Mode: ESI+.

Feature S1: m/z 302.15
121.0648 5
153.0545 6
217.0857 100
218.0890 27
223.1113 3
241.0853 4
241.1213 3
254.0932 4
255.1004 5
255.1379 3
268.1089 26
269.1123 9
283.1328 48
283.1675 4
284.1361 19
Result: Unknown. Retention time: 185 s.

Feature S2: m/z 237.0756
64.8916 3
148.0516 3 C9H8O2+•
163.0385 2 C9H7O3+ (C3H6O2 lost)
166.0623 2
175.0389 2 C10H7O3+ (C2H6O2 lost)
176.0466 22 C10H8O3+•
177.0514 1
178.0621 8 C10H10O3+•
181.0854 2 C10H13O3+ (C2O2 lost)
191.0340 4 C10H7O4+ (C2H6O lost)
192.0408 1
193.0493 12 C10H9O4+ (C2H4O lost)
194.0567 2
203.0331 1 C11H7O4+ (CH6O lost)
204.0415 12 C11H8O4+•
205.0455 1
207.0285 12 C10H7O5+ (C2H6 lost)
209.0809 2 C11H13O4+ (CO lost)
221.0439 2 C11H9O5+ (CH4 lost)
222.0520 28 C11H10O5+•
223.0548 3
237.0755 100 C12H13O5+ precursor
Result: [M+H]+ of 6,7,8-trimethoxychromen-2-one (C12H12O5); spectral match. COc1cc2ccc(=O)oc2c(OC)c1OC. Retention time: 177 s.

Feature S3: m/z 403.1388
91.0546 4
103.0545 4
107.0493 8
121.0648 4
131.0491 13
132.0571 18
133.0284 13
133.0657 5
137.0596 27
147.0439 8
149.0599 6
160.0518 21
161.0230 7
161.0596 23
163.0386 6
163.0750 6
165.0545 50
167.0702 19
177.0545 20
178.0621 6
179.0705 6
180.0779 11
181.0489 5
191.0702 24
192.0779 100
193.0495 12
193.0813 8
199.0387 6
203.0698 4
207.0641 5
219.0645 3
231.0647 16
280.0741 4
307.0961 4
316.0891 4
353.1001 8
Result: No annotation. Retention time: 183 s.

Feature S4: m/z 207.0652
64.0594 2
121.0647 1
136.0519 2 C8H8O2+•
148.0516 2 C9H8O2+•
151.0752 14 C9H11O2+ (C2O2 lost)
152.0786 1
163.0390 2 C9H7O3+ (C2H4O lost)
163.0751 1 C10H11O2+ (CO2 lost)
179.0700 12 C10H11O3+ (CO lost)
180.0733 1
191.0335 2 C10H7O4+ (CH4 lost)
192.0415 6 C10H8O4+•
207.0650 100 C11H11O4+ precursor
Result: [M+H]+, C11H10O4, COc1cc2ccc(=O)oc2cc1OC, Scoparone [level 2]. Retention time: 171 s.

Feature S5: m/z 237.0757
148.0516 3 C9H8O2+•
163.0384 2 C9H7O3+ (C3H6O2 lost)
166.0625 2
175.0387 1 C10H7O3+ (C2H6O2 lost)
176.0467 21 C10H8O3+•
177.0520 2
178.0622 7 C10H10O3+•
179.1427 1
181.0855 2 C10H13O3+ (C2O2 lost)
191.0337 5 C10H7O4+ (C2H6O lost)
192.0404 1
193.0495 11 C10H9O4+ (C2H4O lost)
194.0561 2
203.0338 1 C11H7O4+ (CH6O lost)
204.0415 12 C11H8O4+•
205.0459 1
207.0287 12 C10H7O5+ (C2H6 lost)
209.0807 2 C11H13O4+ (CO lost)
221.0441 2 C11H9O5+ (CH4 lost)
222.0520 29 C11H10O5+•
223.0551 2
237.0755 100 C12H13O5+ precursor
Result: [M+H]+, C12H12O5, COc1cc2ccc(=O)oc2c(OC)c1OC, 6,7,8-trimethoxychromen-2-one [level 2]. Retention time: 187 s.

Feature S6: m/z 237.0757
147.0437 1 C9H7O2+ (C3H6O3 lost)
148.0519 3 C9H8O2+•
163.0381 1 C9H7O3+ (C3H6O2 lost)
166.0622 2
175.0397 1 C10H7O3+ (C2H6O2 lost)
176.0467 21 C10H8O3+•
177.0514 2
178.0623 7 C10H10O3+•
181.0861 2 C10H13O3+ (C2O2 lost)
191.0337 4 C10H7O4+ (C2H6O lost)
192.0402 1
193.0495 12 C10H9O4+ (C2H4O lost)
194.0556 2
203.0338 1 C11H7O4+ (CH6O lost)
204.0415 12 C11H8O4+•
205.0460 1
207.0287 12 C10H7O5+ (C2H6 lost)
208.0326 1
209.0807 3 C11H13O4+ (CO lost)
221.0445 2 C11H9O5+ (CH4 lost)
222.0520 28 C11H10O5+•
223.0560 3
237.0756 100 C12H13O5+ precursor
Result: 6,7,8-trimethoxychromen-2-one, C12H12O5, [M+H]+, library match (level 2). SMILES COc1cc2ccc(=O)oc2c(OC)c1OC. Retention time: 180 s.

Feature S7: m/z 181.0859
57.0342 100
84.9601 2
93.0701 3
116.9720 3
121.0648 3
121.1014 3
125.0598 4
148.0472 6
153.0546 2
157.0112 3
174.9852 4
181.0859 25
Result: No annotation. Retention time: 166 s.

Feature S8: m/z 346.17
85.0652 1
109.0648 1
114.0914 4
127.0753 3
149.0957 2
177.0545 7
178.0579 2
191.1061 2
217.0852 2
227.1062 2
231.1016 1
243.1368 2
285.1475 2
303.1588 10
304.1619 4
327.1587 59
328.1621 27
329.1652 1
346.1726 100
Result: No annotation. Retention time: 172 s.

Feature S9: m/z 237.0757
148.0516 3
163.0384 1 C9H7O3+ (C3H6O2 lost)
166.0622 1
175.0383 1 C10H7O3+ (C2H6O2 lost)
176.0465 23 C10H8O3+•
177.0510 1
178.0623 7 C10H10O3+•
181.0860 2 C10H13O3+ (C2O2 lost)
191.0335 5 C10H7O4+ (C2H6O lost)
192.0405 1
193.0495 11 C10H9O4+ (C2H4O lost)
194.0559 2
203.0337 1 C11H7O4+ (CH6O lost)
204.0414 11 C11H8O4+•
205.0450 1
207.0285 12 C10H7O5+ (C2H6 lost)
209.0805 3 C11H13O4+ (CO lost)
221.0449 2 C11H9O5+ (CH4 lost)
222.0519 28 C11H10O5+•
223.0561 2
237.0754 100 C12H13O5+ precursor
Result: C12H12O5, seen as [M+H]+. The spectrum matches 6,7,8-trimethoxychromen-2-one, COc1cc2ccc(=O)oc2c(OC)c1OC (MSI level 2). Retention time: 184 s.

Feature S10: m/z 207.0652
63.9947 2
121.0652 1 C8H9O+ (C3H2O3 lost)
136.0519 2 C8H8O2+•
148.0515 2 C9H8O2+•
151.0751 14 C9H11O2+ (C2O2 lost)
152.0786 1
163.0388 1 C9H7O3+ (C2H4O lost)
163.0754 1 C10H11O2+ (CO2 lost)
168.0077 1
177.0136 1
179.0700 12 C10H11O3+ (CO lost)
180.0735 1
184.9699 1
191.0337 2 C10H7O4+ (CH4 lost)
192.0413 6 C10H8O4+•
193.0459 1
207.0650 100 C11H11O4+ precursor
Result: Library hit: Scoparone; C11H10O4; [M+H]+; COc1cc2ccc(=O)oc2cc1OC. Retention time: 188 s.

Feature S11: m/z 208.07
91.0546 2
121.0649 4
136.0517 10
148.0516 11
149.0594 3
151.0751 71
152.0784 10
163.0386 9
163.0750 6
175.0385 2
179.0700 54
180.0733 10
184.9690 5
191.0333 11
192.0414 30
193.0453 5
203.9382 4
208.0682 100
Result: Unknown. Retention time: 172 s.

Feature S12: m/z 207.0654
63.8994 3
136.0519 2 C8H8O2+•
148.0518 2 C9H8O2+•
151.0753 14 C9H11O2+ (C2O2 lost)
152.0785 1
163.0390 2 C9H7O3+ (C2H4O lost)
163.0753 2 C10H11O2+ (CO2 lost)
176.0831 1
179.0702 11 C10H11O3+ (CO lost)
180.0734 1
191.0334 2 C10H7O4+ (CH4 lost)
192.0415 7 C10H8O4+•
207.0652 100 C11H11O4+ precursor
Result: Putatively Scoparone (C11H10O4, [M+H]+): COc1cc2ccc(=O)oc2cc1OC. Retention time: 165 s.

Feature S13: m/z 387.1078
103.0544 9 C8H7+
105.0702 3
114.0914 2
118.0414 5
121.0649 3 C8H9O+
130.0413 3
131.0491 35 C9H7O+
132.0573 5
133.0648 7
145.0647 4
147.0438 3 C9H7O2+
148.0518 6
149.0233 6 C8H5O3+
149.0596 10 C9H9O2+
160.0518 7
161.0595 8 C10H9O2+
162.0673 14
163.0387 3
163.0749 5
165.0547 2
167.0701 7 C9H11O3+
173.0596 6 C11H9O2+
176.0467 12 C10H8O3+•
177.0184 3
177.0544 20 C10H9O3+
178.0622 11 C10H10O3+•
179.0337 26 C9H7O4+
179.0689 3
180.0779 7
191.0701 100 C11H11O3+ (C9H8O5 lost)
192.0776 38 C11H12O3+•
193.0830 3
207.0284 4
209.0445 2
337.0703 6
369.0969 6 C20H17O7+ (H2O lost)
Result: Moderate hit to Moluccanin, OCC1Oc2cc3ccc(=O)oc3cc2OC1c1cc(OC)c(O)c(OC)c1; C20H18O8 as [M+H]+. The formula is firmer than the structure. Retention time: 169 s.

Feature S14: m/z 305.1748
64.0594 2
121.1013 19 C9H13+ (C9H12O4 lost)
139.1116 2 C9H15O+ (C9H10O3 lost)
145.0648 4 C10H9O+ (C8H16O3 lost)
151.0389 78 C8H7O3+ (C10H18O lost)
151.0735 2
152.0422 3
177.0907 2 C11H13O2+ (C7H12O2 lost)
191.0702 3 C11H11O3+ (C7H14O lost)
201.0910 13 C13H13O2+ (C5H12O2 lost)
203.0706 2 C12H11O3+ (C6H14O lost)
269.1535 2 C18H21O2+ (2 H2O lost)
305.1746 100 C18H25O4+ precursor
Result: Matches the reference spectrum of 2,6-dihydroxy-7-methoxy-1,1,4a-trimethyl-3,4,10,10a-tetrahydro-2H-phenanthren-9-one. Formula C18H24O4, ion [M+H]+, structure CC1(C)C(O)CCC2(C)c3cc(O)c(OC)cc3C(=O)CC21. Retention time: 163 s.

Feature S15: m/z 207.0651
64.0639 2
136.0517 2 C8H8O2+•
148.0517 2 C9H8O2+•
151.0752 13 C9H11O2+ (C2O2 lost)
163.0388 2 C9H7O3+ (C2H4O lost)
163.0751 1 C10H11O2+ (CO2 lost)
179.0700 11 C10H11O3+ (CO lost)
180.0737 1
191.0336 2 C10H7O4+ (CH4 lost)
192.0414 7 C10H8O4+•
207.0650 100 C11H11O4+ precursor
Result: Scoparone, C11H10O4, [M+H]+, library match (level 2). SMILES O(C)c1cc2oc(=O)ccc2cc1OC. Retention time: 168 s.

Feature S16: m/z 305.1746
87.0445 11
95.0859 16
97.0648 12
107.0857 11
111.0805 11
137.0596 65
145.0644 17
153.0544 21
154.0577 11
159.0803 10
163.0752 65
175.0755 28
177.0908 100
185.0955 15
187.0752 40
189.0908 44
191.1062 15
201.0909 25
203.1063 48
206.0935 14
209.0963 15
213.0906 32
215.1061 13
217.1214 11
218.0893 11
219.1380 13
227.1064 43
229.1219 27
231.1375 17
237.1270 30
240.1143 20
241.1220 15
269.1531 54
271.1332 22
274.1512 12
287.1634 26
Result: Not annotated. Retention time: 186 s.

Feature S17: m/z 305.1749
121.1012 18 C9H13+ (C9H12O4 lost)
137.0594 2 C8H9O2+ (C10H16O2 lost)
139.1114 2 C9H15O+ (C9H10O3 lost)
145.0649 3 C10H9O+ (C8H16O3 lost)
151.0388 79 C8H7O3+ (C10H18O lost)
152.0418 3
189.0908 2 C12H13O2+ (C6H12O2 lost)
191.0705 2 C11H11O3+ (C7H14O lost)
201.0909 13 C13H13O2+ (C5H12O2 lost)
203.1062 2 C13H15O2+ (C5H10O2 lost)
269.1535 2 C18H21O2+ (2 H2O lost)
305.1746 100 C18H25O4+ precursor
Result: Putatively 2,6-dihydroxy-7-methoxy-1,1,4a-trimethyl-3,4,10,10a-tetrahydro-2H-phenanthren-9-one (C18H24O4, [M+H]+): COc1cc2c(cc1O)C1(C)CCC(O)C(C)(C)C1CC2=O A positional isomer or stereoisomer could give the same spectrum. Retention time: 167 s.

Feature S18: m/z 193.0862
55.0186 3 C3H3O+ (C8H10O2 lost)
55.9350 11
63.9946 4
63.9983 7
79.0546 3 C6H7+ (C5H6O3 lost)
88.9687 5
91.0545 4 C7H7+ benzyl/tropylium
103.0547 3 C8H7+ (C3H6O3 lost)
105.0702 71 C8H9+ (C3H4O3 lost)
106.0736 4
107.0495 3
107.0857 5 C8H11+ (C3H2O3 lost)
109.0649 3 C7H9O+ (C4H4O2 lost)
111.9845 3
114.9717 3
115.0543 9 C9H7+ (C2H6O3 lost)
128.9509 30
132.0567 4
133.0285 14 C8H5O2+ (C3H8O lost)
133.0648 98 C9H9O+ (C2H4O2 lost)
133.1015 3
134.0684 4
135.0443 3 C8H7O2+ (C3H6O lost)
137.0599 7 C8H9O2+ (C3H4O lost)
139.0055 3
143.0604 10
146.9612 15
161.0596 100 C10H9O2+ (CH4O lost)
162.0630 6
163.0389 6
165.0545 6 C9H9O3+ (C2H4 lost)
165.0911 3 C10H13O2+ (CO lost)
178.0258 3
178.0622 6
191.0339 12
193.0858 15 C11H13O3+ precursor
Result: Sinapyl alcohol, C11H14O4, [M+H-H2O]+, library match (level 2). SMILES c1(O)c(OC)cc(C=CCO)cc1OC Stereochemistry is not determined. Retention time: 161 s.

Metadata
Species: Euphorbiaceae
Mass spectrometer: Q-Exactive Plus
Preparation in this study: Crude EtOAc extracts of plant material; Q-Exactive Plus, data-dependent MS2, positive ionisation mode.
Extract: ethyl acetate
Material: plant crude extract
Setting: New Caledonia
Method: Q-Exactive Plus, ddMS2, positive mode
Project: New Caledonian Euphorbiaceae part1
Keywords: euphorbiaceae, new-caledonia
